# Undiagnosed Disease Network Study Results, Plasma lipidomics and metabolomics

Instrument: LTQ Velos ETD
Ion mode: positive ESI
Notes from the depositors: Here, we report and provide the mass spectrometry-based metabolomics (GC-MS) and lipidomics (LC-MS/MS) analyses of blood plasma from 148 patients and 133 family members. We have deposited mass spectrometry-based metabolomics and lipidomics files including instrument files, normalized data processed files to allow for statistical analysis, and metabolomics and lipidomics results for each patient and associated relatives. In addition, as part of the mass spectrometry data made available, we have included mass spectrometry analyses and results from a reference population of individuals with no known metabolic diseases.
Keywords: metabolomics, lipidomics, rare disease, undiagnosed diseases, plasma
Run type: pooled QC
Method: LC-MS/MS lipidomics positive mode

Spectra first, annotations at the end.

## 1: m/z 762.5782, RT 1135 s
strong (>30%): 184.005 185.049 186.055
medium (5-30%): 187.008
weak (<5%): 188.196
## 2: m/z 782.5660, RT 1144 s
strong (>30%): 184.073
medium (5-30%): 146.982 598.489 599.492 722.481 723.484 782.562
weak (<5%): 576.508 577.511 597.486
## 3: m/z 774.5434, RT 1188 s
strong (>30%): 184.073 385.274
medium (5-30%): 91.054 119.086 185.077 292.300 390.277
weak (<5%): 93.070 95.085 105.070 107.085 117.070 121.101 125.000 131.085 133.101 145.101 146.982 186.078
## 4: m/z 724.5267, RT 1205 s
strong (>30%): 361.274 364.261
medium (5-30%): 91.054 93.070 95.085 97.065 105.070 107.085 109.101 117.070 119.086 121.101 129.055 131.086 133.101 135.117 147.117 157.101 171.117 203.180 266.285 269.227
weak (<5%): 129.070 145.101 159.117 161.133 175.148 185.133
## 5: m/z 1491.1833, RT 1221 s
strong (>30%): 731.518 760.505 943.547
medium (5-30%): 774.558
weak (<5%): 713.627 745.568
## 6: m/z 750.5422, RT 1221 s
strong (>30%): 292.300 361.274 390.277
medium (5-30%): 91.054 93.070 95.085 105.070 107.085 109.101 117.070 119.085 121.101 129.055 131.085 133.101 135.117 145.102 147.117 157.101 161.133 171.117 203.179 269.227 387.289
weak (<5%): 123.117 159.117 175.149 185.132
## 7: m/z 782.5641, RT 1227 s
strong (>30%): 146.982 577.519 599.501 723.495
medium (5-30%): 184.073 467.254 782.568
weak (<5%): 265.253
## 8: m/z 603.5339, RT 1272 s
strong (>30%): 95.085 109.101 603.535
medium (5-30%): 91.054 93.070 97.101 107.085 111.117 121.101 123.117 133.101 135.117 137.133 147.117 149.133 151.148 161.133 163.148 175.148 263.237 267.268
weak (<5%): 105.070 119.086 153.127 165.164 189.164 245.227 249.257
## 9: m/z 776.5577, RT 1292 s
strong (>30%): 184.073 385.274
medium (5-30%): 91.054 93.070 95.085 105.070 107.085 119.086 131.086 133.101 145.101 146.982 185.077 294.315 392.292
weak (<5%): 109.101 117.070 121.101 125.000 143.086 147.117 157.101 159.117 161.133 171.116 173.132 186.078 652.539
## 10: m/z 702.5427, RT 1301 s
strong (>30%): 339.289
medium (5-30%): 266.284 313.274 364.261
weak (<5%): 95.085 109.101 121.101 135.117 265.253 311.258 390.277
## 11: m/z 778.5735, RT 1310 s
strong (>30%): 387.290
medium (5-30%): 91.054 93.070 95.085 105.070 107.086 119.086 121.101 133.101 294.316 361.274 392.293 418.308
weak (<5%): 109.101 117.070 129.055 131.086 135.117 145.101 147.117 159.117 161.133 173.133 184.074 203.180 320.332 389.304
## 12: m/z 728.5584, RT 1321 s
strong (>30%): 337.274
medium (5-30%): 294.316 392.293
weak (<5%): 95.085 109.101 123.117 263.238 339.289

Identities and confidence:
1 (762.5782): Unassigned.
2 (782.5660): The ion is C42H82NNaO8P+. Likely class: Glycerophospholipids.
Peak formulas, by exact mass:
- m/z 782.562 C42H82NNaO8P+ (precursor)
- m/z 146.982 C2H5NaO4P+
3 (774.5434): The ion is C45H77NO7P+. Confidence 0.99.
Peak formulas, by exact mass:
- m/z 390.277 C20H41NO4P+
- m/z 385.274 C25H37O3+
- m/z 292.300 C20H38N+
- m/z 184.073 C5H15NO4P+
- m/z 119.086 C9H11+
- m/z 93.070 C7H9+
- m/z 91.054 C7H7+
4 (724.5267): The ion is C41H75NO7P+. Confidence 1.00.
Peak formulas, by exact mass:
- m/z 364.261 C18H39NO4P+
- m/z 361.274 C23H37O3+
- m/z 269.227 C20H29+
- m/z 266.285 C18H36N+
- m/z 203.180 C15H23+
- m/z 185.133 C14H17+
- m/z 175.148 C13H19+
- m/z 171.117 C13H15+
- m/z 161.133 C12H17+
- m/z 157.101 C12H13+
- m/z 147.117 C11H15+
- m/z 145.101 C11H13+
- m/z 135.117 C10H15+
- m/z 133.101 C10H13+
- m/z 131.086 C10H11+
- m/z 129.055 C6H9O3+
- m/z 121.101 C9H13+
- m/z 119.086 C9H11+
- m/z 117.070 C9H9+
- m/z 109.101 C8H13+
- m/z 107.085 C8H11+
- m/z 105.070 C8H9+
- m/z 97.065 C6H9O+
- m/z 95.085 C7H11+
- m/z 93.070 C7H9+
- m/z 91.054 C7H7+
5 (1491.1833): No confident match or formula.
6 (750.5422): The ion is C43H77NO7P+. Confidence 1.00.
Peak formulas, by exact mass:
- m/z 390.277 C20H41NO4P+
- m/z 387.289 C25H39O3+
- m/z 361.274 C23H37O3+
- m/z 292.300 C20H38N+
- m/z 269.227 C20H29+
- m/z 203.179 C15H23+
- m/z 185.132 C14H17+
- m/z 171.117 C13H15+
- m/z 161.133 C12H17+
- m/z 157.101 C12H13+
- m/z 147.117 C11H15+
- m/z 145.102 C11H13+
- m/z 135.117 C10H15+
- m/z 133.101 C10H13+
- m/z 131.085 C10H11+
- m/z 129.055 C6H9O3+
- m/z 123.117 C9H15+
- m/z 121.101 C9H13+
- m/z 119.085 C9H11+
- m/z 117.070 C9H9+
- m/z 109.101 C8H13+
- m/z 107.085 C8H11+
- m/z 105.070 C8H9+
- m/z 95.085 C7H11+
- m/z 93.070 C7H9+
- m/z 91.054 C7H7+
7 (782.5641): Lipid PC 34:1 (C42H82NO8P, [M+Na]+); chains and positions are not fixed. Confidence 0.97.
Peak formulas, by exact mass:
- m/z 782.568 C42H82NNaO8P+ (precursor)
- m/z 723.495 C39H73NaO8P+
- m/z 577.519 C37H69O4+
- m/z 467.254 C23H41NaO6P+
- m/z 146.982 C2H5NaO4P+
8 (603.5339): The ion is C39H71O4+. Confidence 1.00.
Peak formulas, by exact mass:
- m/z 603.535 C39H71O4+ (precursor)
- m/z 267.268 C18H35O+
- m/z 263.237 C18H31O+
- m/z 249.257 C18H33+
- m/z 245.227 C18H29+
- m/z 189.164 C14H21+
- m/z 175.148 C13H19+
- m/z 165.164 C12H21+
- m/z 163.148 C12H19+
- m/z 161.133 C12H17+
- m/z 153.127 C10H17O+
- m/z 151.148 C11H19+
- m/z 149.133 C11H17+
- m/z 147.117 C11H15+
- m/z 137.133 C10H17+
- m/z 135.117 C10H15+
- m/z 133.101 C10H13+
- m/z 123.117 C9H15+
- m/z 121.101 C9H13+
- m/z 119.086 C9H11+
- m/z 111.117 C8H15+
- m/z 109.101 C8H13+
- m/z 107.085 C8H11+
- m/z 105.070 C8H9+
- m/z 97.101 C7H13+
- m/z 95.085 C7H11+
- m/z 93.070 C7H9+
- m/z 91.054 C7H7+
9 (776.5577): The ion is C45H79NO7P+. Likely class: Glycerophospholipids. Confidence 1.00.
Peak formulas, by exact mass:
- m/z 392.292 C20H43NO4P+
- m/z 385.274 C25H37O3+
- m/z 294.315 C20H40N+
- m/z 184.073 C5H15NO4P+
- m/z 145.101 C11H13+
- m/z 133.101 C10H13+
- m/z 131.086 C10H11+
- m/z 121.101 C9H13+
- m/z 119.086 C9H11+
- m/z 117.070 C9H9+
- m/z 107.085 C8H11+
- m/z 105.070 C8H9+
- m/z 95.085 C7H11+
- m/z 93.070 C7H9+
- m/z 91.054 C7H7+
10 (702.5427): C39H77NO7P+; most likely C39H76NO7P as [M+H]+. No structure assigned. Likely class: Glycerophospholipids. Confidence 0.99.
Peak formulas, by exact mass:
- m/z 364.261 C18H39NO4P+
- m/z 339.289 C21H39O3+
- m/z 313.274 C19H37O3+
- m/z 311.258 C19H35O3+
- m/z 266.284 C18H36N+
11 (778.5735): The ion is C45H81NO7P+. Confidence 1.00.
Peak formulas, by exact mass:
- m/z 418.308 C22H45NO4P+
- m/z 392.293 C20H43NO4P+
- m/z 387.290 C25H39O3+
- m/z 361.274 C23H37O3+
- m/z 294.316 C20H40N+
- m/z 133.101 C10H13+
- m/z 131.086 C10H11+
- m/z 121.101 C9H13+
- m/z 119.086 C9H11+
- m/z 107.086 C8H11+
- m/z 105.070 C8H9+
- m/z 95.085 C7H11+
- m/z 93.070 C7H9+
- m/z 91.054 C7H7+
12 (728.5584): The ion is C41H79NO7P+. Likely class: Glycerophospholipids. Confidence 1.00.
Peak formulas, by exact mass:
- m/z 392.293 C20H43NO4P+
- m/z 337.274 C21H37O3+
- m/z 294.316 C20H40N+
- m/z 95.085 C7H11+
